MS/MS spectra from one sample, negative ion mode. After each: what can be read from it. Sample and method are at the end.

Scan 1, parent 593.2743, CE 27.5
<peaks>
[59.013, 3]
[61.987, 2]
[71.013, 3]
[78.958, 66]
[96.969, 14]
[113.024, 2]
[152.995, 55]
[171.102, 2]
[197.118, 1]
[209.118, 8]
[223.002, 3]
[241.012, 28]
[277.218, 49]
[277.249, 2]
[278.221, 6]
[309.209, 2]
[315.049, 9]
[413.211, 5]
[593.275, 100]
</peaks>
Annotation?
Level 3: LPI 18:3 | C27H47O12P | [M-H]-.
Fragment ions: 152.995 C3H6O5P-; 209.118 C12H17O3-; 223.002 C6H8O7P-; 241.012 C6H10O8P-; 277.218 C18H29O2-; 315.049 C9H16O10P-; 413.211 C21H34O6P-; 593.275 C27H46O12P- (precursor)

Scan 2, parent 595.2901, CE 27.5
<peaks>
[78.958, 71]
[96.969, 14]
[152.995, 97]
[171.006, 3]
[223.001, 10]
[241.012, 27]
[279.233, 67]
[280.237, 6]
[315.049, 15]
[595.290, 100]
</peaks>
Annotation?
lysophosphatidylinositol; LPI 18:2; C27H49O12P; [M-H]-.
Fragment ions: 223.001 C6H8O7P-; 241.012 C6H10O8P-; 279.233 C18H31O2-; 315.049 C9H16O10P-; 595.290 C27H48O12P- (precursor)

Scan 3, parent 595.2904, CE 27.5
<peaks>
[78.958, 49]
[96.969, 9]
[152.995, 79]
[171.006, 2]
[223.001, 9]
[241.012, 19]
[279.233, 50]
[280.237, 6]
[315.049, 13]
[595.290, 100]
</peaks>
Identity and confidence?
Level 3: LPI 18:2 | C27H49O12P | [M-H]-.
Fragment ions: 152.995 C3H6O5P-; 223.001 C6H8O7P-; 241.012 C6H10O8P-; 279.233 C18H31O2-; 315.049 C9H16O10P-; 595.290 C27H48O12P- (precursor)

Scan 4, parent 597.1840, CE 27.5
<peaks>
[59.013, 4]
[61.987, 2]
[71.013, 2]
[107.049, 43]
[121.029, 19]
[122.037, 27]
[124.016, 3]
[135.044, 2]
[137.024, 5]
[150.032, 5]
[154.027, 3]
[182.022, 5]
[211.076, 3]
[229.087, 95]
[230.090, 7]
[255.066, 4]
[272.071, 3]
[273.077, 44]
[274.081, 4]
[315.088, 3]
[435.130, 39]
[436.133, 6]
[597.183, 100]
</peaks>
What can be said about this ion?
Likely formula C27H34O15 ([M-H]-, ion C27H33O15-). Likely class: Stilbenes.
Fragment ions: 229.087 C14H13O3-; 255.066 C15H11O4-; 273.077 C15H13O5-; 435.130 C21H23O10-; 597.183 C27H33O15- (precursor)

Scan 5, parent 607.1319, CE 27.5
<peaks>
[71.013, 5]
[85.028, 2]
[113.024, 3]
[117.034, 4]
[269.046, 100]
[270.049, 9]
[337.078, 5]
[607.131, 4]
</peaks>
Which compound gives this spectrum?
Likely formula C27H28O16 ([M-H]-, ion C27H27O16-). Likely class: Flavonoids.
Fragment ions: 269.046 C15H9O5-; 337.078 C12H17O11-; 607.131 C27H27O16- (precursor)

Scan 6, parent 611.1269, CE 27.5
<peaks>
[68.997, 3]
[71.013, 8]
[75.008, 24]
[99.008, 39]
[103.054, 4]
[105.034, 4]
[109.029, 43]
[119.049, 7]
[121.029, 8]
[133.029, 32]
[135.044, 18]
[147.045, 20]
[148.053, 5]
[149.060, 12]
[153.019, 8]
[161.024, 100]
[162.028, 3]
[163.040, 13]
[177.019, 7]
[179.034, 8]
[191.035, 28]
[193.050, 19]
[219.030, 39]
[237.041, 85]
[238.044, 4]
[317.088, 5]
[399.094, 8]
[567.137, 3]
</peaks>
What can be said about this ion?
Unassigned.

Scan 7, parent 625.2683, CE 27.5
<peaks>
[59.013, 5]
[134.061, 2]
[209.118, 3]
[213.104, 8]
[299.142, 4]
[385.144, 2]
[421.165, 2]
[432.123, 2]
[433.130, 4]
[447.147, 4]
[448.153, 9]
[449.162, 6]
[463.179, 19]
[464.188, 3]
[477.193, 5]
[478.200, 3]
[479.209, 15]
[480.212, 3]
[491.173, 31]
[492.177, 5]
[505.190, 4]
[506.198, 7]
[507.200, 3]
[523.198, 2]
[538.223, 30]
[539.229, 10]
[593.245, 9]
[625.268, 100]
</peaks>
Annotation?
Likely formula C35H38N4O7 ([M-H]-, ion C35H37N4O7-).
Fragment ions: 134.061 C8H8NO-; 213.104 C13H13N2O-; 299.142 C17H19N2O3-; 448.153 C24H22N3O6-; 464.188 C30H26NO4-; 478.200 C26H28N3O6-; 491.173 C29H23N4O4-; 505.190 C30H25N4O4-; 506.198 C32H28NO5-; 625.268 C35H37N4O7- (precursor)

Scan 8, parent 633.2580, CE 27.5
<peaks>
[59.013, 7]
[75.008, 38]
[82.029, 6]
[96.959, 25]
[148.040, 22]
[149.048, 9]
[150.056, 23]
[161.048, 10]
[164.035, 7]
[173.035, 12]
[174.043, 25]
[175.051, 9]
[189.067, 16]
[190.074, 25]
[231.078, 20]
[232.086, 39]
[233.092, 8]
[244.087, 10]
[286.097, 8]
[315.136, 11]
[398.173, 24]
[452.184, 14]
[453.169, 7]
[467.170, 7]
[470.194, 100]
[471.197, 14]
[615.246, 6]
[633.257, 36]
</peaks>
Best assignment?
Level 4: C31H35FN8O6 | [M-H]-.
Fragment ions: 231.078 C12H11N2O3-; 244.087 C8H11FN5O3-; 286.097 C10H13FN5O4-; 315.136 C17H19N2O4-; 467.170 C22H23N6O6-; 470.194 C25H24N7O3-; 633.257 C31H34FN8O6- (precursor)

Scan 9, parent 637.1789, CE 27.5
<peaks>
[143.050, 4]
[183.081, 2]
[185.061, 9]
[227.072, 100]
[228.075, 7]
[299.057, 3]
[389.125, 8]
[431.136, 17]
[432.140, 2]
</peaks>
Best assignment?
Likely formula C29H34O16 ([M-H]-, ion C29H33O16-). Likely class: Stilbenes.
Chance of each structure for C29H34O16 [M-H]-: O=C(O)CC(=O)OCC1OC(Oc2cc(C=Cc3ccc(O)cc3)cc(OC3OC(CO)C(O)C(O)C3O)c2)C(O)C(O)C1O (in silico) 14%; O=C(O)CC(=O)OCC1OC(Oc2cc(O)cc(C=Cc3ccc(OC4OC(CO)C(O)C(O)C4O)cc3)c2)C(O)C(O)C1O (in silico) 7%; something else 79%
Fragment ions: 143.050 C10H7O-; 185.061 C12H9O2-; 227.072 C14H11O3-; 389.125 C20H21O8-; 431.136 C22H23O9-

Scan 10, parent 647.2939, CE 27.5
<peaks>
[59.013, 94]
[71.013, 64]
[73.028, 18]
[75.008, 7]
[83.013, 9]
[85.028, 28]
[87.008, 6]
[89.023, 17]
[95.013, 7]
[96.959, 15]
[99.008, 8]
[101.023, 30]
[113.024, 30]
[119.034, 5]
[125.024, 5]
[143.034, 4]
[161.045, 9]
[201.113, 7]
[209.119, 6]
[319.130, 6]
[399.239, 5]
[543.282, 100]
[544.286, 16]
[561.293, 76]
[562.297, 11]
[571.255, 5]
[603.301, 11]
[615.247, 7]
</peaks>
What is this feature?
No annotation.

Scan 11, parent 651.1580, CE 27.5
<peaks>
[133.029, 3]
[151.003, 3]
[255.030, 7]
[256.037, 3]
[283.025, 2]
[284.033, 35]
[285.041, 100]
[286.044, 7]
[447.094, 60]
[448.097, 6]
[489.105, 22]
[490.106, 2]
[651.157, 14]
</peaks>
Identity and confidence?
Likely formula C29H32O17 ([M-H]-, ion C29H31O17-). Likely class: Flavonoids.
Fragment ions: 284.033 C15H8O6-•; 285.041 C15H9O6-; 447.094 C21H19O11-; 489.105 C23H21O12-; 651.157 C29H31O17- (precursor)

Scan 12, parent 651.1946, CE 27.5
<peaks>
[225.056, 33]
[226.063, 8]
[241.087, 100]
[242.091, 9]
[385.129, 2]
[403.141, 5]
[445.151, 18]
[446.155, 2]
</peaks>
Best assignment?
Likely formula C30H36O16 ([M-H]-, ion C30H35O16-).
Chance of each structure for C30H36O16 [M-H]-: COc1ccc(C=Cc2cc(OC3OC(CO)C(O)C(O)C3O)cc(OC3OC(COC(=O)CC(=O)O)C(O)C(O)C3O)c2)cc1 (in silico) 16%; COc1cc(C=Cc2ccc(OC3OC(COC(=O)CC(=O)O)C(O)C(O)C3O)cc2)cc(OC2OC(CO)C(O)C(O)C2O)c1 (in silico) 3%; COc1cc(C=Cc2ccc(OC3OC(CO)C(O)C(O)C3O)cc2)cc(OC2OC(COC(=O)CC(=O)O)C(O)C(O)C2O)c1 (in silico) 3%; something else 78%
Fragment ions: 225.056 C14H9O3-; 241.087 C15H13O3-; 403.141 C21H23O8-; 445.151 C23H25O9-

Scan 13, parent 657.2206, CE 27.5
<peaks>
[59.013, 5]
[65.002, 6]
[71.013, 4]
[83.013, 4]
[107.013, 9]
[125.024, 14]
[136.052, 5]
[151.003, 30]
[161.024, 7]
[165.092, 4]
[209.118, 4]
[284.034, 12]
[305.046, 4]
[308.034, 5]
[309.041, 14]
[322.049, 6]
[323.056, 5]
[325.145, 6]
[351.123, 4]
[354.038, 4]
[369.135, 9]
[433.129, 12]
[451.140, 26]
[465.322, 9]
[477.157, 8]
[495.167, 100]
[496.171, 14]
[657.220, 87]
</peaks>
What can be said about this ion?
Likely formula C33H38O14 ([M-H]-, ion C33H37O14-).
Fragment ions: 161.024 C9H5O3-; 165.092 C10H13O2-; 284.034 C15H8O6-•; 309.041 C17H9O6-; 323.056 C18H11O6-; 325.145 C20H21O4-; 369.135 C21H21O6-; 433.129 C25H21O7-; 451.140 C25H23O8-; 477.157 C27H25O8-; 495.167 C27H27O9-; 657.220 C33H37O14- (precursor)

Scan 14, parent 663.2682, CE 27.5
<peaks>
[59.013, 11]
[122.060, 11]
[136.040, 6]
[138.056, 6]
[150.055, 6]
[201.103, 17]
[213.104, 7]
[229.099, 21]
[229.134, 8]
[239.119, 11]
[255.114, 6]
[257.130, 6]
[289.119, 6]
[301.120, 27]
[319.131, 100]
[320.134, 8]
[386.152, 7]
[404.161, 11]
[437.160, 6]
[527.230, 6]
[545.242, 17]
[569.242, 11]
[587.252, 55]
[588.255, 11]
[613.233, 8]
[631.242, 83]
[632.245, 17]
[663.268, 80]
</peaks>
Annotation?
Likely formula C34H40N4O10 ([M-H]-, ion C34H39N4O10-).
Fragment ions: 122.060 C5H6N4-•; 138.056 C7H8NO2-; 201.103 C12H13N2O-; 213.104 C13H13N2O-; 229.099 C13H13N2O2-; 239.119 C15H15N2O-; 255.114 C15H15N2O2-; 257.130 C15H17N2O2-; 289.119 C15H17N2O4-; 301.120 C16H17N2O4-; 319.131 C16H19N2O5-; 386.152 C23H20N3O3-; 404.161 C23H22N3O4-; 587.252 C32H35N4O7- (loss of C2H4O3); 613.233 C33H33N4O8- (loss of CH6O2); 631.242 C33H35N4O9- (loss of CH4O); 663.268 C34H39N4O10- (precursor)

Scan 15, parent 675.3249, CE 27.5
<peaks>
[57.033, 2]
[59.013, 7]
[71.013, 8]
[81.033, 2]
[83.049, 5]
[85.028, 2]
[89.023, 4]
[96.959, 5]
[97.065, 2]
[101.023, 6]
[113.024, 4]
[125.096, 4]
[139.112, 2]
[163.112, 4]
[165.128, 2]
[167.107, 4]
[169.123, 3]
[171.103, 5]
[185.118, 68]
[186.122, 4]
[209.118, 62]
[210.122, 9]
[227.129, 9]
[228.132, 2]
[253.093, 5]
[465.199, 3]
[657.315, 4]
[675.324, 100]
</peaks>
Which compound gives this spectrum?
Likely formula C32H52O15 ([M-H]-, ion C32H51O15-).
Fragment ions: 113.024 C5H5O3-; 163.112 C11H15O-; 167.107 C10H15O2-; 169.123 C10H17O2-; 171.103 C9H15O3-; 185.118 C10H17O3-; 209.118 C12H17O3-; 227.129 C12H19O4-; 253.093 C9H17O8-; 465.199 C20H33O12-; 657.315 C32H49O14- (loss of H2O); 675.324 C32H51O15- (precursor)

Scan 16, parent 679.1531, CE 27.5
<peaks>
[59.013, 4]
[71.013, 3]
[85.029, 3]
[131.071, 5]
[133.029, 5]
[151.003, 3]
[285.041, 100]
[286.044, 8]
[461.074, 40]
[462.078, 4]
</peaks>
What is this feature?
Likely formula C30H32O18 ([M-H]-, ion C30H31O18-). Likely class: Flavonoids.
Fragment ions: 131.071 C6H11O3-; 285.041 C15H9O6-; 461.074 C21H17O12-

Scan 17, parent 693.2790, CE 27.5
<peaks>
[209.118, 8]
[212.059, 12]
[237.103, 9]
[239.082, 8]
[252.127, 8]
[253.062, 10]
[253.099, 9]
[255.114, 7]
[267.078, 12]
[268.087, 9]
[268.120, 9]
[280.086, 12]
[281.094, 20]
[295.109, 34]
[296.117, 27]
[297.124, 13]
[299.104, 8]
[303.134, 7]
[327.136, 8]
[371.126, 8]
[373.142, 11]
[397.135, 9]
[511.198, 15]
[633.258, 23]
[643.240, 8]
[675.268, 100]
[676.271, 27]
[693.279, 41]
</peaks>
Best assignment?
The ion is C35H41N4O11-.
Fragment ions: 209.118 C12H17O3-; 212.059 C12H8N2O2-•; 239.082 C14H11N2O2-; 253.062 C14H9N2O3-; 253.099 C15H13N2O2-; 255.114 C15H15N2O2-; 267.078 C15H11N2O3-; 268.120 C13H18NO5-; 280.086 C16H12N2O3-•; 281.094 C16H13N2O3-; 295.109 C17H15N2O3-; 296.117 C17H16N2O3-•; 297.124 C14H19NO6-•; 299.104 C16H15N2O4-; 327.136 C18H19N2O4-; 371.126 C19H19N2O6-; 373.142 C19H21N2O6-; 511.198 C28H31O9-; 633.258 C33H37N4O9- (loss of C2H4O2); 675.268 C35H39N4O10- (loss of H2O); 693.279 C35H41N4O11- (precursor)

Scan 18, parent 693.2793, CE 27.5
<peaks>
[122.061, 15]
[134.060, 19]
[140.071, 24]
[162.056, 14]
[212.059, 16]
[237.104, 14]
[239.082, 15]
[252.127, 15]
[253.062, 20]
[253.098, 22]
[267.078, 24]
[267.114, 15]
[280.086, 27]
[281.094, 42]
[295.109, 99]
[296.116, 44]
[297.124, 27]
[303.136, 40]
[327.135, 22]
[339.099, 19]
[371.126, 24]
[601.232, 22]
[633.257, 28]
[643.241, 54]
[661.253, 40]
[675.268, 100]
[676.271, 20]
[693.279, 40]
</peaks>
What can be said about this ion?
The ion is C35H41N4O11-.
Fragment ions: 122.061 C7H8NO-; 134.060 C6H6N4-•; 140.071 C5H8N4O-•; 162.056 C9H8NO2-; 237.104 C15H13N2O-; 239.082 C14H11N2O2-; 252.127 C16H16N2O-•; 253.062 C14H9N2O3-; 253.098 C15H13N2O2-; 267.078 C15H11N2O3-; 267.114 C16H15N2O2-; 280.086 C16H12N2O3-•; 281.094 C16H13N2O3-; 295.109 C17H15N2O3-; 303.136 C16H19N2O4-; 327.135 C18H19N2O4-; 339.099 C18H15N2O5-; 371.126 C19H19N2O6-; 601.232 C32H33N4O8- (loss of C3H8O3); 633.257 C33H37N4O9- (loss of C2H4O2); 643.241 C34H35N4O9- (loss of CH6O2); 661.253 C34H37N4O10- (loss of CH4O); 675.268 C35H39N4O10- (loss of H2O); 693.279 C35H41N4O11- (precursor)

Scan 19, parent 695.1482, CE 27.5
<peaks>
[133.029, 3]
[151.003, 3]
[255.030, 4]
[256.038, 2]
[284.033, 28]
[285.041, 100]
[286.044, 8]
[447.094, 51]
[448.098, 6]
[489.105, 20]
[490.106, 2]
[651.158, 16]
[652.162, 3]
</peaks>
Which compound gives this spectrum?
[M-H]- of C30H32O19: Kaempferol 3-(6''-malonylglucoside)-7-glucoside, O=C(O)CC(=O)OCC1OC(Oc2c(-c3ccc(O)cc3)oc3cc(OC4OC(CO)C(O)C(O)C4O)cc(O)c3c2=O)C(O)C(O)C1O, or an isomer much like it. Likely class: Flavonoids.
Fragment ions: 284.033 C15H8O6-•; 285.041 C15H9O6-; 447.094 C21H19O11-; 489.105 C23H21O12-; 651.158 C29H31O17- (loss of CO2)

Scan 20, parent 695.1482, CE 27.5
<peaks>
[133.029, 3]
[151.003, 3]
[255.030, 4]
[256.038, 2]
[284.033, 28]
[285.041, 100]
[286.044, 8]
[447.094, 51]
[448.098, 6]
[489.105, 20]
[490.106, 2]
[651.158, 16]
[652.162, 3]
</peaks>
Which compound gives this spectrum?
[M-H]- of C30H32O19: Kaempferol 3-(6''-malonylglucoside)-7-glucoside, O=C(O)CC(=O)OCC1OC(Oc2c(-c3ccc(O)cc3)oc3cc(OC4OC(CO)C(O)C(O)C4O)cc(O)c3c2=O)C(O)C(O)C1O, or an isomer much like it. Likely class: Flavonoids.
Fragment ions: 284.033 C15H8O6-•; 285.041 C15H9O6-; 447.094 C21H19O11-; 489.105 C23H21O12-; 651.158 C29H31O17- (loss of CO2)

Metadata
Study organism: Causonis japonica
Acquired on: Q Exactive
Study: Reference metabolome of Causonis japonica, several tissues, redundant spectra removed
